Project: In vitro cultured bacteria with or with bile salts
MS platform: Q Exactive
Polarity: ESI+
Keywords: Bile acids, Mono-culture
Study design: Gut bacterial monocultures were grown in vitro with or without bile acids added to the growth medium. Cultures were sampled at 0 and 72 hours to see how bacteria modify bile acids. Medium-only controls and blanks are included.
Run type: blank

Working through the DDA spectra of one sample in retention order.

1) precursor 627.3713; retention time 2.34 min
trace	173.1286, 386.2476, 84.0809
minor	272.1603 [C12H22N3O4+], 127.0868 [C6H11N2O+], 216.1425, 155.0815 [C7H11N2O2+], 169.1336 [C9H17N2O+], 129.1024 [C6H13N2O+], 72.0810 [C4H10N+]
major	385.2445, 86.0965 [C5H12N+]
dominant	215.1390 [C10H19N2O3+], 70.0654 [C4H8N+]
Call: C29H51N6O9+; most likely C29H50N6O9 as [M+H]+. No structure assigned. Likely class: Polypeptides.

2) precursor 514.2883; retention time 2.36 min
trace	102.0550, 130.0500
minor	197.1287 [C10H17N2O2+], 110.0714 [C5H8N3+], 243.1340 [C11H19N2O4+], 284.1240 [C12H18N3O5+], 415.2179 [C18H31N4O7+ (loss of C5H9NO)], 173.0921 [C7H13N2O3+], 71.0687, 84.0444 [C4H6NO+], 120.0809 [C8H10N+], 187.0717 [C7H11N2O4+], 127.0868 [C6H11N2O+], 244.1284 [C10H18N3O4+], 136.0761 [C8H10NO+]
major	86.0965 [C5H12N+], 169.1336 [C9H17N2O+], 84.0809 [C5H10N+], 129.1024 [C6H13N2O+], 72.0810 [C4H10N+], 155.0815 [C7H11N2O2+]
dominant	70.0654 [C4H8N+]
Call: C23H40N5O8+; most likely C23H39N5O8 as [M+H]+. No structure assigned.
Chance of each structure for C23H39N5O8 [M+H]+: CC(C)CC(NC(=O)C(CCC(=O)O)NC(=O)CNC(=O)C1CCCN1C(=O)C(N)C(C)C)C(=O)O (in silico) 0.09 | CCC(C)C(NC(=O)C(CCC(=O)O)NC(=O)CNC(=O)C1CCCN1C(=O)C(N)C(C)C)C(=O)O (in silico) 0.04 | not listed 0.87

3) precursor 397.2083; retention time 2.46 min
trace	71.0687, 86.0965
minor	183.1495 [C10H19N2O+], 266.1134 [C12H16N3O4+], 351.2025 [C17H27N4O4+ (loss of CH2O2)]
major	229.1546 [C11H21N2O3+]
dominant	70.0654 [C4H8N+]
Call: C18H29N4O6+; most likely C18H28N4O6 as [M+H]+. No structure assigned. Likely class: Polypeptides.
Chance of each structure for C18H28N4O6 [M+H]+: CCC(C)C(NC(=O)C1CCCN1C(=O)CNC(=O)C1CCC(=O)N1)C(=O)O (in silico) 0.11 | CC(C)CC(NC(=O)C1CCCN1C(=O)CNC(=O)C1CCC(=O)N1)C(=O)O (in silico) 0.03 | not listed 0.86

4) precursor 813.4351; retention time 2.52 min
minor	318.1656 [C13H24N3O6+], 215.1390 [C10H19N2O3+], 294.1809 [C15H24N3O3+], 187.0714 [C7H11N2O4+], 199.1080 [C9H15N2O3+], 159.0763 [C6H11N2O3+], 171.1128 [C8H15N2O2+], 268.1650 [C13H22N3O3+], 184.1527, 241.1182 [C11H17N2O4+], 528.3040 [C24H42N5O8+], 71.0687, 313.1951, 230.1132 [C9H16N3O4+]
major	211.1442 [C11H19N2O2+], 72.0810 [C4H10N+], 312.1915 [C15H26N3O4+], 86.0965 [C5H12N+], 244.1291 [C10H18N3O4+]
dominant	70.0654 [C4H8N+], 183.1495 [C10H19N2O+], 217.1182 [C9H17N2O4+]
Call: C36H61N8O13+; most likely C36H60N8O13 as [M+H]+. No structure assigned. Likely class: Polypeptides.

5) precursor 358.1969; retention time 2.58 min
minor	98.0964 [C6H12N+], 229.1182 [C10H17N2O4+], 241.1181 [C11H17N2O4+], 312.1915 [C15H26N3O4+ (loss of CH2O2)], 129.1024 [C6H13N2O+], 155.1179 [C8H15N2O+], 183.1131 [C9H15N2O2+], 169.1335 [C9H17N2O+], 132.1022 [C6H14NO2+], 69.0702 [C5H9+], 84.0809 [C5H10N+], 112.1121 [C7H14N+], 120.0810 [C8H10N+], 229.1547 [C11H21N2O3+], 185.1288 [C9H17N2O2+]
major	201.1237 [C9H17N2O3+], 70.0654 [C4H8N+], 116.0707 [C5H10NO2+], 213.1234 [C10H17N2O3+], 72.0810 [C4H10N+], 156.1019 [C8H14NO2+]
dominant	86.0965 [C5H12N+]
Call: C16H28N3O6+; most likely C16H27N3O6 as [M+H]+. No structure assigned.

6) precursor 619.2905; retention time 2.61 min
trace	129.1024
minor	251.1211 [C13H19N2OS+], 126.0551 [C6H8NO2+], 130.0501 [C5H8NO3+], 86.0965 [C5H12N+], 245.1329, 279.1161, 104.0529 [C4H10NS+], 98.0601 [C5H8NO+], 120.0809 [C8H10N+], 206.0999 [C12H16NS+], 227.1024 [C10H15N2O4+], 195.1131 [C10H15N2O2+], 72.0810 [C4H10N+]
major	147.0766 [C5H11N2O3+], 342.1853
dominant	341.1818 [C15H25N4O5+], 244.1291 [C10H18N3O4+], 70.0654 [C4H8N+]
Call: C29H43N6O7S+; most likely C29H42N6O7S as [M+H]+. No structure assigned.
Chance of each structure for C29H42N6O7S [M+H]+: CSCCC(N)C(=O)NC(Cc1ccccc1)C(=O)N1CCCC1C(=O)N1CCCC1C(=O)NC(CCC(N)=O)C(=O)O (in silico) 0.23 | not listed 0.77

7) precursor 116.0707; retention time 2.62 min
minor	72.0810 [C4H10N+ (loss of CO2)], 71.0687
major	116.0707 [C5H10NO2+ (precursor)]
dominant	70.0654 [C4H8N+ (loss of CH2O2)]
Call: The ion is C5H10NO2+. Likely class: Carboxylic acids and derivatives. Possibly formed in the source.

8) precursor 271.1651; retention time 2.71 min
trace	84.0810, 141.0746, 112.1124, 128.1074
minor	116.0707 [C5H10NO2+], 86.0965 [C5H12N+], 158.1174 [C8H16NO2+], 113.0791
dominant	112.0758 [C6H10NO+], 140.0709 [C7H10NO2+], 70.0654 [C4H8N+]
Call: C13H23N2O4+; most likely C13H22N2O4 as [M+H]+. No structure assigned. Likely class: Carboxylic acids and derivatives.

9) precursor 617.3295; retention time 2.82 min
trace	212.1479, 245.1284, 302.1495
minor	217.1334 [C13H17N2O+], 184.1529, 317.1901, 284.1392 [C16H18N3O2+], 71.0687, 219.1339 [C9H19N2O4+]
major	127.0868 [C6H11N2O+], 316.1865 [C14H26N3O5+], 211.1442 [C11H19N2O2+], 155.0815 [C7H11N2O2+], 86.0965 [C5H12N+], 120.0809 [C8H10N+]
dominant	70.0654 [C4H8N+], 183.1494 [C10H19N2O+]
Call: The ion is C30H45N6O8+. Likely class: Polypeptides.

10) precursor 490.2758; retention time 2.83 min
minor	263.1391 [C14H19N2O3+], 185.1651 [C10H21N2O+], 120.0809 [C8H10N+], 136.0760 [C8H10NO+], 311.1964 [C16H27N2O4+], 128.1072 [C7H14NO+], 216.1230 [C10H18NO4+], 234.1335 [C10H20NO5+], 212.1285 [C11H18NO3+], 104.0528, 228.1788, 201.1236 [C9H17N2O3+], 84.0808 [C5H10N+], 129.1024 [C6H13N2O+]
major	86.0965 [C5H12N+], 229.1545 [C11H21N2O3+], 255.1701 [C13H23N2O3+]
dominant	70.0654 [C4H8N+], 227.1753 [C12H23N2O2+], 116.0707 [C5H10NO2+], 72.0810 [C4H10N+], 114.0915 [C6H12NO+]
Call: C22H40N3O9+; most likely C22H39N3O9 as [M+H]+. No structure assigned. Likely class: Carboxylic acids and derivatives.

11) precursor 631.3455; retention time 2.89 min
minor	155.0816 [C7H11N2O2+], 116.0708 [C5H10NO2+], 120.0810 [C8H10N+], 84.0444 [C4H6NO+], 330.2018 [C15H28N3O5+], 147.0765 [C5H11N2O3+], 184.0760 [C12H10NO+], 258.1082 [C10H16N3O5+], 215.1389 [C10H19N2O3+], 72.0810 [C4H10N+], 183.0919 [C12H11N2+], 229.1549 [C11H21N2O3+], 129.1024 [C6H13N2O+], 230.1007, 130.0502 [C5H8NO3+], 110.0714 [C5H8N3+]
major	229.0971 [C13H13N2O2+], 183.1495 [C10H19N2O+], 86.0965 [C5H12N+], 211.1441 [C11H19N2O2+], 127.0868 [C6H11N2O+]
dominant	70.0654 [C4H8N+]
Call: The ion is C31H47N6O8+.

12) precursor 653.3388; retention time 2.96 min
trace	198.1130, 235.1439, 183.1495, 326.2075, 71.0687, 84.0808, 110.0713
minor	86.0964 [C5H12N+], 277.1545 [C15H21N2O3+], 230.1583, 72.0810 [C4H10N+], 305.1493 [C16H21N2O4+], 280.1184 [C14H18NO5+], 244.1290 [C10H18N3O4+]
major	136.0759 [C8H10NO+], 178.0864 [C10H12NO2+]
dominant	229.1545 [C11H21N2O3+], 70.0654 [C4H8N+]
Call: The ion is C31H49N4O11+. Likely class: Carboxylic acids and derivatives.

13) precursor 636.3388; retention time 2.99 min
trace	71.0687
minor	376.1865 [C19H26N3O5+], 233.1646 [C14H21N2O+], 86.0965 [C5H12N+], 234.1318, 261.1596 [C15H21N2O2+], 262.1267, 279.1339 [C14H19N2O4+]
major	120.0809 [C8H10N+], 116.0707 [C5H10NO2+], 136.0759 [C8H10NO+]
dominant	70.0654 [C4H8N+], 233.1283 [C13H17N2O2+], 261.1232 [C14H17N2O3+]
Call: C34H46N5O7+; most likely C34H45N5O7 as [M+H]+. No structure assigned.
Chance of each structure for C34H45N5O7 [M+H]+: CCC(C)C(NC(=O)C(N)Cc1ccccc1)C(=O)N1CCCC1C(=O)NC(Cc1ccc(O)cc1)C(=O)N1CCCC1C(=O)O (in silico) 0.07 | CC(C)CC(NC(=O)C(N)Cc1ccccc1)C(=O)N1CCCC1C(=O)NC(Cc1ccc(O)cc1)C(=O)N1CCCC1C(=O)O (in silico) 0.03 | not listed 0.90

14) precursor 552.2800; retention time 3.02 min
trace	177.0635, 91.8880
minor	195.0743 [C7H12N2NaO3+], 116.0708 [C5H10NO2+], 326.2074 [C16H28N3O4+], 324.1318 [C16H19N3NaO3+], 226.1552 [C11H20N3O2+], 343.1457, 229.1547 [C11H21N2O3+], 72.0810 [C4H10N+], 188.0688 [C9H11NNaO2+], 297.1398, 138.0529 [C5H9NNaO2+], 84.0809 [C5H10N+]
major	86.0965 [C5H12N+], 215.1391 [C10H19N2O3+], 296.1369 [C15H19N3NaO2+], 440.1980
dominant	439.1950 [C21H28N4NaO5+], 70.0654 [C4H8N+], 552.2805 [C27H39N5NaO6+ (precursor)], 342.1424 [C16H21N3NaO4+]
Call: C27H39N5NaO6+; most likely C27H39N5O6 as [M+Na]+. No structure assigned.
Chance of each structure for C27H39N5O6 [M+Na]+: CCC(C)C(NC(=O)C1CCCN1C(=O)C(Cc1ccccc1)NC(=O)CNC(=O)C1CCCN1)C(=O)O (in silico) 0.07 | CCC(C)C(NC(=O)C1CCCN1C(=O)C(Cc1ccccc1)NC(=O)C1CCCN1C(=O)CN)C(=O)O 0.04 | CC(C)CC(NC(=O)C1CCCN1C(=O)C(Cc1ccccc1)NC(=O)CNC(=O)C1CCCN1)C(=O)O (in silico) 0.03 | not listed 0.86

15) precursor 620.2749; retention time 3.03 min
trace	211.1443, 102.0550, 215.1391, 84.0444
minor	86.0964 [C5H12N+], 120.0809 [C8H10N+], 360.1916, 72.0810 [C4H10N+], 185.0924 [C8H13N2O3+], 263.1388 [C14H19N2O3+], 218.1370, 229.1546 [C11H21N2O3+], 167.0818 [C8H11N2O2+], 233.0954, 261.0902 [C10H17N2O4S+], 71.0687, 183.1496 [C10H19N2O+], 136.0760 [C8H10NO+]
major	245.1283 [C14H17N2O2+], 116.0707 [C5H10NO2+]
dominant	70.0654 [C4H8N+], 217.1335 [C13H17N2O+]
Call: C29H42N5O8S+; most likely C29H41N5O8S as [M+H]+. No structure assigned. Likely class: Polypeptides.
Chance of each structure for C29H41N5O8S [M+H]+: CSCCC(NC(=O)C(N)CCC(=O)O)C(=O)N1CCCC1C(=O)NC(Cc1ccccc1)C(=O)N1CCCC1C(=O)O (in silico) 0.23 | not listed 0.77

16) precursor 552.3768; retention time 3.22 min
trace	184.1528, 342.2388, 212.1476, 98.0600
minor	230.1582, 324.2281 [C17H30N3O3+]
major	211.1443 [C11H19N2O2+], 183.1495 [C10H19N2O+], 86.0965 [C5H12N+]
dominant	70.0654 [C4H8N+], 229.1546 [C11H21N2O3+]
Call: C28H50N5O6+; most likely C28H49N5O6 as [M+H]+. No structure assigned. Likely class: Carboxylic acids and derivatives.
Chance of each structure for C28H49N5O6 [M+H]+: CC(C)CC(N)C(=O)N1CCCC1C(=O)NC(CC(C)C)C(=O)N1CCCC1C(=O)NC(CC(C)C)C(=O)O 0.22 | CCC(C)C(N)C(=O)N1CCCC1C(=O)NC(C(=O)N1CCCC1C(=O)NC(C(=O)O)C(C)CC)C(C)CC (in silico) 0.14 | not listed 0.64

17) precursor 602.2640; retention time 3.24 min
trace	71.0687, 120.0810, 257.0954
minor	340.1323 [C15H22N3O4S+], 218.1370, 167.0816 [C8H11N2O2+], 360.1917
major	217.1334 [C13H17N2O+], 116.0707 [C5H10NO2+], 245.1283 [C14H17N2O2+]
dominant	70.0654 [C4H8N+]
Call: C29H40N5O7S+; most likely C29H39N5O7S as [M+H]+. No structure assigned.
Chance of each structure for C29H39N5O7S [M+H]+: CSCCC(NC(=O)C1CCC(=O)N1)C(=O)N1CCCC1C(=O)NC(Cc1ccccc1)C(=O)N1CCCC1C(=O)O (in silico) 0.21 | not listed 0.79

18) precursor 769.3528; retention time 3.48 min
minor	120.0811 [C8H10N+], 301.1163 [C14H18N2NaO4+], 245.1136 [C10H17N2O5+], 472.3284, 338.1805, 458.2656, 406.2668, 377.3112, 500.4359, 436.6593, 58.0623
major	86.0965 [C5H12N+], 72.0811 [C4H10N+], 91.8901
dominant	70.0654 [C4H8N+]
Call: C39H50N6NaO9+; most likely C39H50N6O9 as [M+Na]+. No structure assigned. Likely class: Polypeptides. This ion alone may not settle the call.

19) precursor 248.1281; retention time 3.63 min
minor	131.0494 [C9H7O+], 203.1265, 103.0542 [C8H7+], 101.0598 [C5H9O2+], 184.1127 [C13H14N+ (loss of CH2O2 + H2O)], 100.0755 [C5H10NO+], 207.1218, 110.0602 [C6H8NO+], 107.0491 [C7H7O+], 57.0703 [C4H9+], 225.8344, 99.0441 [C5H7O2+], 161.1151
major	120.0809 [C8H10N+], 206.1179 [C12H16NO2+ (loss of C2H2O)], 124.0872, 166.0866 [C9H12NO2+ (loss of C5H6O)], 91.8896, 144.0813 [C10H10N+]
dominant	248.1280 [C14H18NO3+ (precursor)], 202.1230 [C13H16NO+ (loss of CH2O2)], 160.1121 [C11H14N+ (loss of C3H4O3)]
Call: C14H18NO3+; most likely C14H17NO3 as [M+H]+. No structure assigned. Likely class: Carboxylic acids and derivatives.
Chance of each structure for C14H17NO3 [M+H]+: 2-(4-oxopent-2-en-2-ylamino)-3-phenylpropanoic acid, CC(=O)C=C(C)NC(Cc1ccccc1)C(=O)O 0.16 | not listed 0.84

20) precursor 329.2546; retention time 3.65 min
minor	91.8911, 112.0868 [C5H10N3+], 130.0978 [C5H12N3O+], 312.2279 [C16H30N3O3+ (loss of NH3)], 80.9479, 115.0867 [C5H11N2O+], 304.8722, 86.0965 [C5H12N+], 174.8376, 150.9457, 154.1819
major	158.0924 [C6H12N3O2+], 70.0655 [C4H8N+], 91.8883, 175.1192 [C6H15N4O2+], 116.0708 [C5H10NO2+], 270.2068 [C15H28NO3+ (loss of CH5N3)]
dominant	329.2546 [C16H33N4O3+ (precursor)]
Call: C16H33N4O3+; most likely C16H32N4O3 as [M+H]+. No structure assigned. Likely class: Carboxylic acids and derivatives.
